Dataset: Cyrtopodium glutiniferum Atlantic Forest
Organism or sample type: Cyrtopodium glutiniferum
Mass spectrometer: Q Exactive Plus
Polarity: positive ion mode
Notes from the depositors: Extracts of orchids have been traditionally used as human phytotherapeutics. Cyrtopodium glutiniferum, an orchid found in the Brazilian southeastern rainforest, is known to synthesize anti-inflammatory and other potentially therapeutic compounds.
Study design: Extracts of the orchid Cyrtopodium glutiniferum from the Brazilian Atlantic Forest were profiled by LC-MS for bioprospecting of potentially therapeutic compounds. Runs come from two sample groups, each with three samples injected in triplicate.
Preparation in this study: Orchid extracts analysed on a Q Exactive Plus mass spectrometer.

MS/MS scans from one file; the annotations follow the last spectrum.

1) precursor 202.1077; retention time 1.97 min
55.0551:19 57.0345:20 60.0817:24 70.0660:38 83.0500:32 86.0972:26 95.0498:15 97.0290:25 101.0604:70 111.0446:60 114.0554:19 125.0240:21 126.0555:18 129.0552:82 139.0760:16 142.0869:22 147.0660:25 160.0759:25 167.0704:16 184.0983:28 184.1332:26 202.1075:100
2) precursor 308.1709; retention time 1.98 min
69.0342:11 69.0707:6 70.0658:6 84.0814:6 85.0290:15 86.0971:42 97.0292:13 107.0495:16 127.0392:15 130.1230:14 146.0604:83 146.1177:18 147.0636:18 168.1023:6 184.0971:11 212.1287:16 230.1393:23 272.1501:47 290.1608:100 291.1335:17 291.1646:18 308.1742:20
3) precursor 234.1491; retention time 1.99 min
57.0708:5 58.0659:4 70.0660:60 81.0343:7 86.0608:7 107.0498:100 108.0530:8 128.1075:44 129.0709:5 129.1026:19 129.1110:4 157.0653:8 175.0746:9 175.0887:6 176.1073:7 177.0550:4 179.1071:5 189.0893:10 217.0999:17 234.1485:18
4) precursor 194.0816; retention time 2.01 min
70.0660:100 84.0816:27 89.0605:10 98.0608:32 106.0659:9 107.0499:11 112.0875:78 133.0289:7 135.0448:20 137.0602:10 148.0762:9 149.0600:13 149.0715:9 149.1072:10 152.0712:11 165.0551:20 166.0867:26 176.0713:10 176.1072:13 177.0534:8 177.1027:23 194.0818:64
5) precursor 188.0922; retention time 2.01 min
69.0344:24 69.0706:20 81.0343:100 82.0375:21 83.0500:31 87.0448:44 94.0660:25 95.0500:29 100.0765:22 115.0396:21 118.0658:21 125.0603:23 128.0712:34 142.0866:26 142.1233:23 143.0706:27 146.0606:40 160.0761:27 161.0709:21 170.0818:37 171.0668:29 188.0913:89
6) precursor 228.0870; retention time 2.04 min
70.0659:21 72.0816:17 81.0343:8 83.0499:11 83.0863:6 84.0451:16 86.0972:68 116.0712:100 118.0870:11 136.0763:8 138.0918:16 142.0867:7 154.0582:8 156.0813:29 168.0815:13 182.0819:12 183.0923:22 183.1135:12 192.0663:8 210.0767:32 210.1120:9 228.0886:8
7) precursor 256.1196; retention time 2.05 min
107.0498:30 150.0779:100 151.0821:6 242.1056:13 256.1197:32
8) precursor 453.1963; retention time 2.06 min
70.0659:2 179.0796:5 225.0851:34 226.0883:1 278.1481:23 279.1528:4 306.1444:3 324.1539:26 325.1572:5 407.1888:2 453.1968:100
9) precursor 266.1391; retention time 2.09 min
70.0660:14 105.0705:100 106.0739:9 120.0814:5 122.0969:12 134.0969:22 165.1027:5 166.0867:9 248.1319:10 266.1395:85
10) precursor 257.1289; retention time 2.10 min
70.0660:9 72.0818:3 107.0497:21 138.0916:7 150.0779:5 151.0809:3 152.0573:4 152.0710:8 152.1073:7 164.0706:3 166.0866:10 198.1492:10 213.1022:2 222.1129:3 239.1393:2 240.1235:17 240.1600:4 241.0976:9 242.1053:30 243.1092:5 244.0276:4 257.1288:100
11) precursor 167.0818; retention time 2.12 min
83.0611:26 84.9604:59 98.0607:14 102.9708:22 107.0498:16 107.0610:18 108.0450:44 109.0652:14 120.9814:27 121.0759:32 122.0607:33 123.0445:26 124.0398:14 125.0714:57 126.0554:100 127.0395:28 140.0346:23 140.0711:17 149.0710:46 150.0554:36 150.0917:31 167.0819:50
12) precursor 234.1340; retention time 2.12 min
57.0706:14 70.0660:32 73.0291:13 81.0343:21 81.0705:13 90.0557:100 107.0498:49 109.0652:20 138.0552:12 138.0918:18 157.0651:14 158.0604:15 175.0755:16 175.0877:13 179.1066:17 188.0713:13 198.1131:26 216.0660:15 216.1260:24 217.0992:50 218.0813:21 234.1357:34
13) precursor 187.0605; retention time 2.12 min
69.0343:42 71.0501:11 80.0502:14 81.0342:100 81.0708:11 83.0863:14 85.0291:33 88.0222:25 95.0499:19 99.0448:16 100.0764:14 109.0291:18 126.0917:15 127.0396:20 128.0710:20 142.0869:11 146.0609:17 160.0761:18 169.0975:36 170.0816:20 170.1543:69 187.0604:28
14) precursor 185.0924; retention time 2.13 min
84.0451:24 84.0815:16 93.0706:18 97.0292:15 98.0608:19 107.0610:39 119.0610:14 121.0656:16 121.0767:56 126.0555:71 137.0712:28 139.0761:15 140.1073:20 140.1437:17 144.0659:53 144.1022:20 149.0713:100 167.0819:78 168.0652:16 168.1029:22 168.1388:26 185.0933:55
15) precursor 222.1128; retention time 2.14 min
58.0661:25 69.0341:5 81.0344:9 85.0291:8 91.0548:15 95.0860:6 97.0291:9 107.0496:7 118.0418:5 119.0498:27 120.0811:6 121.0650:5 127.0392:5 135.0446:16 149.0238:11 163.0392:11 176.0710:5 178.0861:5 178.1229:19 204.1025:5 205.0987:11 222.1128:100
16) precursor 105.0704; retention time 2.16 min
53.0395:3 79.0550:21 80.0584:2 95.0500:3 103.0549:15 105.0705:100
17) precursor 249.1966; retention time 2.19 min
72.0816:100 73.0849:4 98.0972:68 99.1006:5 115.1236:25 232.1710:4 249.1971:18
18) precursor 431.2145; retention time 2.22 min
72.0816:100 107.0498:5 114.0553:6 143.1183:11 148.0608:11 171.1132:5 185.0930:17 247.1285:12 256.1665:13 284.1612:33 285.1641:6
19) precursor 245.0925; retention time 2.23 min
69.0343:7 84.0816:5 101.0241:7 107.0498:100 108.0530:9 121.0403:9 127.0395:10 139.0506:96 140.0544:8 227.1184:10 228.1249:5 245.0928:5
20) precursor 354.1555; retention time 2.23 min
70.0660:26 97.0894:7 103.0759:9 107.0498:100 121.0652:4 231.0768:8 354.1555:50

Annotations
1 (202.1077): Composition C9H16NO4+; not identified further.
Peak assignments: 202.1075 = C9H16NO4+ precursor; 184.0983 = C9H14NO3+ (H2O lost); 167.0704 = C9H11O3+ (H2O + NH3 lost); 147.0660 = C6H11O4+ (C3H5N lost); 142.0869 = C7H12NO2+ (C2H4O2 lost); 139.0760 = C8H11O2+ (CH5NO2 lost); 129.0552 = C6H9O3+ (C3H7NO lost); 126.0555 = C6H8NO2+ (C3H8O2 lost); 125.0240 = C6H5O3+ (C3H11NO lost); 114.0554 = C5H8NO2+ (C4H8O2 lost); 111.0446 = C6H7O2+ (C3H9NO2 lost); 101.0604 = C5H9O2+; 97.0290 = C5H5O2+; 95.0498 = C6H7O+; 86.0972 = C5H12N+; 83.0500 = C5H7O+; 70.0660 = C4H8N+; 60.0817 = C3H10N+; 57.0345 = C3H5O+; 55.0551 = C4H7+
2 (308.1709): Ion C13H26NO7+, likely [M+H]+ of C13H25NO7; structure open.
Peak assignments: 308.1742 = C13H26NO7+ precursor; 290.1608 = C13H24NO6+ (H2O lost); 272.1501 = C13H22NO5+ (2 H2O lost); 230.1393 = C11H20NO4+ (C2H6O3 lost); 212.1287 = C11H18NO3+ (C2H8O4 lost); 168.1023 = C9H14NO2+; 146.1177 = C7H16NO2+; 146.0604 = C9H8NO+; 130.1230 = C7H16NO+; 127.0392 = C6H7O3+; 107.0495 = C7H7O+; 97.0292 = C5H5O2+; 86.0971 = C5H12N+; 85.0290 = C4H5O2+; 84.0814 = C5H10N+; 70.0658 = C4H8N+; 69.0707 = C5H9+; 69.0342 = C4H5O+
3 (234.1491): Composition C14H20NO2+; not identified further.
Peak assignments: 234.1485 = C14H20NO2+ precursor; 179.1071 = C11H15O2+ (C3H5N lost); 176.1073 = C11H14NO+ (C3H6O lost); 157.0653 = C11H9O+ (C3H11NO lost); 129.0709 = C10H9+; 128.1075 = C7H14NO+; 107.0498 = C7H7O+; 86.0608 = C4H8NO+; 81.0343 = C5H5O+; 70.0660 = C4H8N+; 58.0659 = C3H8N+; 57.0708 = C4H9+
4 (194.0816): Composition C10H12NO3+; not identified further.
Peak assignments: 194.0818 = C10H12NO3+ precursor; 176.0713 = C10H10NO2+ (H2O lost); 166.0867 = C9H12NO2+ (CO lost); 165.0551 = C9H9O3+ (CH3N lost); 152.0712 = C8H10NO2+ (C2H2O lost); 149.0600 = C9H9O2+ (CH3NO lost); 148.0762 = C9H10NO+ (CH2O2 lost); 137.0602 = C8H9O2+ (C2H3NO lost); 135.0448 = C8H7O2+ (C2H5NO lost); 133.0289 = C8H5O2+ (C2H7NO lost); 107.0499 = C7H7O+ (C3H5NO2 lost); 106.0659 = C7H8N+ (C3H4O3 lost); 98.0608 = C5H8NO+ (C5H4O2 lost); 89.0605 = C4H9O2+; 70.0660 = C4H8N+
5 (188.0922): Composition C8H14NO4+; not identified further.
Peak assignments: 188.0913 = C8H14NO4+ precursor; 171.0668 = C8H11O4+ (NH3 lost); 170.0818 = C8H12NO3+ (H2O lost); 143.0706 = C7H11O3+ (CH3NO lost); 142.0866 = C7H12NO2+ (CH2O2 lost); 128.0712 = C6H10NO2+ (C2H4O2 lost); 125.0603 = C7H9O2+ (CH5NO2 lost); 115.0396 = C5H7O3+ (C3H7NO lost); 100.0765 = C5H10NO+ (C3H4O3 lost); 95.0500 = C6H7O+ (C2H7NO3 lost); 94.0660 = C6H8N+ (C2H6O4 lost); 87.0448 = C4H7O2+; 83.0500 = C5H7O+; 81.0343 = C5H5O+; 69.0706 = C5H9+; 69.0344 = C4H5O+
6 (228.0870): Ion C10H14NO5+, likely [M+H]+ of C10H13NO5; structure open.
Peak assignments: 228.0886 = C10H14NO5+ precursor; 210.0767 = C10H12NO4+ (H2O lost); 192.0663 = C10H10NO3+ (2 H2O lost); 182.0819 = C9H12NO3+ (CH2O2 lost); 142.0867 = C7H12NO2+ (C3H2O3 lost); 138.0918 = C8H12NO+ (C2H2O4 lost); 136.0763 = C8H10NO+ (C2H4O4 lost); 116.0712 = C5H10NO2+; 84.0451 = C4H6NO+; 83.0863 = C6H11+; 83.0499 = C5H7O+; 81.0343 = C5H5O+; 72.0816 = C4H10N+; 70.0659 = C4H8N+
7 (256.1196): Formula only (level 4): C13H13N5O, [M+H]+.
Peak assignments: 256.1197 = C13H14N5O+ precursor; 242.1056 = C12H12N5O+ (CH2 lost); 150.0779 = C6H8N5+; 107.0498 = C7H7O+
8 (453.1963): Ion C18H30N4NaO8+, likely [M+Na]+ of C18H30N4O8; structure open.
Peak assignments: 453.1968 = C18H30N4NaO8+ precursor; 324.1539 = C13H23N3NaO5+; 306.1444 = C13H21N3NaO4+; 278.1481 = C12H21N3NaO3+; 179.0796 = C7H12N2NaO2+; 70.0659 = C4H8N+
9 (266.1391): Composition C14H20NO4+; not identified further.
Peak assignments: 266.1395 = C14H20NO4+ precursor; 166.0867 = C9H12NO2+; 134.0969 = C9H12N+; 122.0969 = C8H12N+; 120.0814 = C8H10N+; 105.0705 = C8H9+; 70.0660 = C4H8N+
10 (257.1289): Composition C15H17N2O2+; not identified further.
Peak assignments: 257.1288 = C15H17N2O2+ precursor; 242.1053 = C14H14N2O2+•; 241.0976 = C14H13N2O2+ (CH4 lost); 166.0866 = C9H12NO2+ (C6H5N lost); 164.0706 = C9H10NO2+ (C6H7N lost); 152.1073 = C9H14NO+; 152.0710 = C8H10NO2+; 138.0916 = C8H12NO+; 107.0497 = C7H7O+; 72.0818 = C4H10N+; 70.0660 = C4H8N+
11 (167.0818): Composition C8H11N2O2+; not identified further.
Peak assignments: 167.0819 = C8H11N2O2+ precursor; 150.0554 = C8H8NO2+ (NH3 lost); 149.0710 = C8H9N2O+ (H2O lost); 140.0711 = C7H10NO2+ (HCN lost); 126.0554 = C6H8NO2+ (C2H3N lost); 125.0714 = C6H9N2O+ (C2H2O lost); 124.0398 = C6H6NO2+ (C2H5N lost); 123.0445 = C7H7O2+ (CH4N2 lost); 122.0607 = C7H8NO+ (CH3NO lost); 121.0759 = C7H9N2+ (CH2O2 lost); 109.0652 = C7H9O+ (CH2N2O lost); 108.0450 = C6H6NO+ (C2H5NO lost); 107.0610 = C6H7N2+ (C2H4O2 lost); 107.0498 = C7H7O+ (CH4N2O lost); 98.0607 = C5H8NO+ (C3H3NO lost); 83.0611 = C4H7N2+ (C4H4O2 lost)
12 (234.1340): Composition C10H20NO5+; not identified further.
Ranked candidates for C10H19NO5 [M+H]+: CC(O)C(C)(C)C(O)C(=O)NCCC(=O)O 0.14; other 0.86
Peak assignments: 234.1357 = C10H20NO5+ precursor; 198.1131 = C10H16NO3+ (2 H2O lost); 138.0918 = C8H12NO+ (C2H8O4 lost); 138.0552 = C7H8NO2+ (C3H12O3 lost); 109.0652 = C7H9O+; 107.0498 = C7H7O+; 90.0557 = C3H8NO2+; 81.0705 = C6H9+; 81.0343 = C5H5O+; 73.0291 = C3H5O2+; 70.0660 = C4H8N+; 57.0706 = C4H9+
13 (187.0605): Composition C8H11O5+; not identified further.
Ranked candidates for C8H12O6 [M+H-H2O]+: CC(=O)OC1C(O)C2COC(O2)C1O 0.13; CC(=O)OC1C2OCC(O2)C(O)C1O 0.12; other 0.75
Peak assignments: 187.0604 = C8H11O5+ precursor; 127.0396 = C6H7O3+ (C2H4O2 lost); 109.0291 = C6H5O2+ (C2H6O3 lost); 99.0448 = C5H7O2+ (C3H4O3 lost); 95.0499 = C6H7O+ (C2H4O4 lost); 85.0291 = C4H5O2+; 81.0708 = C6H9+; 81.0342 = C5H5O+; 71.0501 = C4H7O+; 69.0343 = C4H5O+
14 (185.0924): Composition C8H13N2O3+; not identified further.
Peak assignments: 185.0933 = C8H13N2O3+ precursor; 167.0819 = C8H11N2O2+ (H2O lost); 149.0713 = C8H9N2O+ (2 H2O lost); 144.0659 = C6H10NO3+ (C2H3N lost); 137.0712 = C7H9N2O+ (CH4O2 lost); 126.0555 = C6H8NO2+ (C2H5NO lost); 121.0767 = C7H9N2+ (CH2O2 + H2O lost); 119.0610 = C7H7N2+ (CH6O3 lost); 107.0610 = C6H7N2+ (C2H6O3 lost); 98.0608 = C5H8NO+ (C3H5NO2 lost); 97.0292 = C5H5O2+ (C3H8N2O lost); 93.0706 = C7H9+ (CH4N2O3 lost); 84.0815 = C5H10N+; 84.0451 = C4H6NO+
15 (222.1128): Composition C12H16NO3+; not identified further.
Peak assignments: 222.1128 = C12H16NO3+ precursor; 204.1025 = C12H14NO2+ (H2O lost); 178.1229 = C11H16NO+ (CO2 lost); 176.0710 = C10H10NO2+ (C2H6O lost); 163.0392 = C9H7O3+ (C3H9N lost); 149.0238 = C8H5O3+ (C4H11N lost); 135.0446 = C8H7O2+ (C4H9NO lost); 127.0392 = C6H7O3+ (C6H9N lost); 121.0650 = C8H9O+; 120.0811 = C8H10N+; 119.0498 = C8H7O+; 118.0418 = C8H6O+•; 107.0496 = C7H7O+; 97.0291 = C5H5O2+; 95.0860 = C7H11+; 91.0548 = C7H7+; 85.0291 = C4H5O2+; 81.0344 = C5H5O+; 69.0341 = C4H5O+; 58.0661 = C3H8N+
16 (105.0704): Composition C8H9+; not identified further.
Peak assignments: 105.0705 = C8H9+ precursor; 79.0550 = C6H7+ (C2H2 lost); 53.0395 = C4H5+ (C4H4 lost)
17 (249.1966): Ion C15H25N2O+, likely [M+H]+ of C15H24N2O; structure open.
Peak assignments: 249.1971 = C15H25N2O+ precursor; 232.1710 = C15H22NO+ (NH3 lost); 115.1236 = C6H15N2+; 98.0972 = C6H12N+; 72.0816 = C4H10N+
18 (431.2145): Ion C18H31N4O8+, likely [M+H]+ of C18H30N4O8; structure open.
Ranked candidates for C18H30N4O8 [M+H]+: CC(=O)NC(C)C(=O)NC(C)C(=O)NC(C(=O)NC(CCC(=O)O)C(=O)O)C(C)C (in silico) 0.19; other 0.81
Peak assignments: 284.1612 = C13H22N3O4+; 256.1665 = C12H22N3O3+; 185.0930 = C8H13N2O3+; 171.1132 = C8H15N2O2+; 148.0608 = C5H10NO4+; 143.1183 = C7H15N2O+; 114.0553 = C5H8NO2+; 107.0498 = C7H7O+; 72.0816 = C4H10N+
19 (245.0925): Ion C13H13N2O3+, likely [M+H]+ of C13H12N2O3; structure open.
Peak assignments: 245.0928 = C13H13N2O3+ precursor; 139.0506 = C6H7N2O2+; 127.0395 = C6H7O3+; 121.0403 = C6H5N2O+; 107.0498 = C7H7O+; 101.0241 = C4H5O3+; 69.0343 = C4H5O+
20 (354.1555): Best ion formula, uncertain: C17H24NO7+.
Peak assignments: 354.1555 = C17H24NO7+ precursor; 121.0652 = C8H9O+; 107.0498 = C7H7O+; 103.0759 = C5H11O2+; 70.0660 = C4H8N+
